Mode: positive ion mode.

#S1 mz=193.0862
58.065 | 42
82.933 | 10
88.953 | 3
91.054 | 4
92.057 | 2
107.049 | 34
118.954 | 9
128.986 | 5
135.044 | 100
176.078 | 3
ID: Composition C11H13O3+; not identified further. It comes off at 4.1 min.
Peak assignments: 135.044 = C8H7O2+; 107.049 = C7H7O+; 91.054 = C7H7+
Ranked candidates for C11H12O3 [M+H]+: 0.35 Piperonyl acetone, CC(=O)CCc1ccc2c(c1)OCO2; 0.65 other

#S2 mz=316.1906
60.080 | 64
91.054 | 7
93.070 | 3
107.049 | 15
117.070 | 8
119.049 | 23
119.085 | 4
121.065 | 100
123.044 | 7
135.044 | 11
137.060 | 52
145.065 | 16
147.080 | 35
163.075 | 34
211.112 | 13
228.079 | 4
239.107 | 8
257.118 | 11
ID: Composition C19H26NO3+; not identified further. It comes off at 4.0 min.
Peak assignments: 163.075 = C10H11O2+; 147.080 = C10H11O+; 145.065 = C10H9O+; 137.060 = C8H9O2+; 135.044 = C8H7O2+; 123.044 = C7H7O2+; 121.065 = C8H9O+; 119.049 = C8H7O+; 117.070 = C9H9+; 107.049 = C7H7O+; 91.054 = C7H7+; 60.080 = C3H10N+

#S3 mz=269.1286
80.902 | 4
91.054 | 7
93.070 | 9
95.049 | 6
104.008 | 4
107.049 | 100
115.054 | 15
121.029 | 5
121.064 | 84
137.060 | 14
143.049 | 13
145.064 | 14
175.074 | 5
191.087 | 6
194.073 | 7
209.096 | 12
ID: Composition C16H17N2O2+; not identified further. It comes off at 4.3 min.
Peak assignments: 209.096 = C15H13O+; 175.074 = C11H11O2+; 145.064 = C10H9O+; 143.049 = C10H7O+; 137.060 = C8H9O2+; 121.064 = C8H9O+; 121.029 = C7H5O2+; 115.054 = C9H7+; 107.049 = C7H7O+; 95.049 = C6H7O+; 93.070 = C7H9+; 91.054 = C7H7+

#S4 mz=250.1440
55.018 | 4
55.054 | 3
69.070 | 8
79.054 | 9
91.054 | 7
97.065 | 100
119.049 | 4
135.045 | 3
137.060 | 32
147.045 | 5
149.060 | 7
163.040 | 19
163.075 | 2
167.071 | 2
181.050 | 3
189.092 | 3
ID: Composition C14H20NO3+; not identified further. It comes off at 4.3 min.
Peak assignments: 147.045 = C9H7O2+; 137.060 = C8H9O2+; 97.065 = C6H9O+; 91.054 = C7H7+; 79.054 = C6H7+; 69.070 = C5H9+; 55.018 = C3H3O+

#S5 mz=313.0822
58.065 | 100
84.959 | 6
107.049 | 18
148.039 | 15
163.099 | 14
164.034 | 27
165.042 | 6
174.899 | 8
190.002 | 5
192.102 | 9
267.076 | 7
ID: C16H13N2O5+ fits the precursor and fragments; [M+H]+ of C16H12N2O5. Structure not assigned. It comes off at 4.3 min.
Peak assignments: 267.076 = C15H11N2O3+; 164.034 = C8H6NO3+; 148.039 = C8H6NO2+; 107.049 = C7H7O+

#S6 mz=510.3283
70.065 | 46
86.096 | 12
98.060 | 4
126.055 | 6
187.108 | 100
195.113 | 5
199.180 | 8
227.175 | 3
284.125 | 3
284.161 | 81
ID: Ion C25H44N5O6+, likely [M+H]+ of C25H43N5O6; structure open. It comes off at 4.1 min.
Peak assignments: 199.180 = C11H23N2O+; 195.113 = C10H15N2O2+; 187.108 = C8H15N2O3+; 126.055 = C6H8NO2+; 86.096 = C5H12N+; 70.065 = C4H8N+
Ranked candidates for C25H43N5O6 [M+H]+: 0.04 CCC(C)C(N)C(=O)NC(C(=O)N1CCCC1C(=O)N1CCCC1C(=O)NC(C)C(=O)O)C(C)CC (in silico); 0.04 CC(C)CC(N)C(=O)NC(CC(C)C)C(=O)N1CCCC1C(=O)N1CCCC1C(=O)NC(C)C(=O)O (in silico); 0.04 CCC(C)C(NC(=O)C(N)CC(C)C)C(=O)N1CCCC1C(=O)N1CCCC1C(=O)NC(C)C(=O)O (in silico); 0.88 other

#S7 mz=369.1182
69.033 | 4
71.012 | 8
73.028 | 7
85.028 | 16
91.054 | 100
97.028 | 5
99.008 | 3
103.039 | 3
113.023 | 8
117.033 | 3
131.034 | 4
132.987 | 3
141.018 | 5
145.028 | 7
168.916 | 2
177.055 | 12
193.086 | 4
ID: Composition C17H21O9+; not identified further. It comes off at 4.1 min.
Peak assignments: 177.055 = C10H9O3+; 145.028 = C9H5O2+; 141.018 = C6H5O4+; 113.023 = C5H5O3+; 97.028 = C5H5O2+; 91.054 = C7H7+; 85.028 = C4H5O2+; 73.028 = C3H5O2+; 71.012 = C3H3O2+

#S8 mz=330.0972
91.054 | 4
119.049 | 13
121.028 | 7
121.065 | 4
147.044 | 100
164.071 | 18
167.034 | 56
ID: Ion C17H16NO6+, likely [M+H]+ of C17H15NO6; structure open. It comes off at 4.1 min.
Peak assignments: 167.034 = C8H7O4+; 164.071 = C9H10NO2+; 147.044 = C9H7O2+; 121.065 = C8H9O+; 121.028 = C7H5O2+; 119.049 = C8H7O+
Ranked candidates for C17H15NO6 [M+H]+: 0.18 O=C(C=Cc1ccc(O)cc1)NC(C(=O)O)c1ccc(O)c(O)c1 (in silico); 0.82 other

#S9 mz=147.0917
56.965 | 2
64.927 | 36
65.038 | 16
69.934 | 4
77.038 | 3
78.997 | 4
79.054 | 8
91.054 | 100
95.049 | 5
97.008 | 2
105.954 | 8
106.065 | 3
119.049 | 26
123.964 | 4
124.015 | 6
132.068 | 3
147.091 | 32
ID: Ion C9H11N2+, likely [M+H]+ of C9H10N2; structure open. It comes off at 4.3 min.
Peak assignments: 147.091 = C9H11N2+ precursor; 91.054 = C7H7+; 79.054 = C6H7+; 65.038 = C5H5+

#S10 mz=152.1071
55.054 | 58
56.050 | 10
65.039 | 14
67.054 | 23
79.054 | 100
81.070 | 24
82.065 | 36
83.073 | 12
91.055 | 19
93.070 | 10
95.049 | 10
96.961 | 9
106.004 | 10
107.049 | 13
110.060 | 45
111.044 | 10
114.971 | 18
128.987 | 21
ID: Composition C9H14NO+; not identified further. It comes off at 4.2 min.
Peak assignments: 110.060 = C6H8NO+; 107.049 = C7H7O+; 95.049 = C6H7O+; 93.070 = C7H9+; 91.055 = C7H7+; 82.065 = C5H8N+; 81.070 = C6H9+; 79.054 = C6H7+; 67.054 = C5H7+; 65.039 = C5H5+; 56.050 = C3H6N+; 55.054 = C4H7+

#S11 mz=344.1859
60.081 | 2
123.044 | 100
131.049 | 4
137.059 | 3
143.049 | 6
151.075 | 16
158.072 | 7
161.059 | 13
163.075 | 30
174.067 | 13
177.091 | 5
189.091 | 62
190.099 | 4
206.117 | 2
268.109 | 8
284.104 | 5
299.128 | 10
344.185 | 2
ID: Composition C20H26NO4+; not identified further. It comes off at 4.1 min.
Peak assignments: 344.185 = C20H26NO4+ precursor; 299.128 = C18H19O4+; 189.091 = C12H13O2+; 177.091 = C11H13O2+; 174.067 = C11H10O2+•; 163.075 = C10H11O2+; 161.059 = C10H9O2+; 151.075 = C9H11O2+; 143.049 = C10H7O+; 131.049 = C9H7O+; 123.044 = C7H7O2+

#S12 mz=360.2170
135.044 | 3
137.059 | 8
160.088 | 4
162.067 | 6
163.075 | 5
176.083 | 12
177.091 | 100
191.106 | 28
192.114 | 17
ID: Tentative composition C21H30NO4+. It comes off at 4.1 min.
Peak assignments: 192.114 = C12H16O2+•; 191.106 = C12H15O2+; 177.091 = C11H13O2+; 176.083 = C11H12O2+•; 163.075 = C10H11O2+; 137.059 = C8H9O2+

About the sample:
Sample origin: Piper fimbriulatum
Sample: method: Orbitrap ID-X, LC-MS/MS
Data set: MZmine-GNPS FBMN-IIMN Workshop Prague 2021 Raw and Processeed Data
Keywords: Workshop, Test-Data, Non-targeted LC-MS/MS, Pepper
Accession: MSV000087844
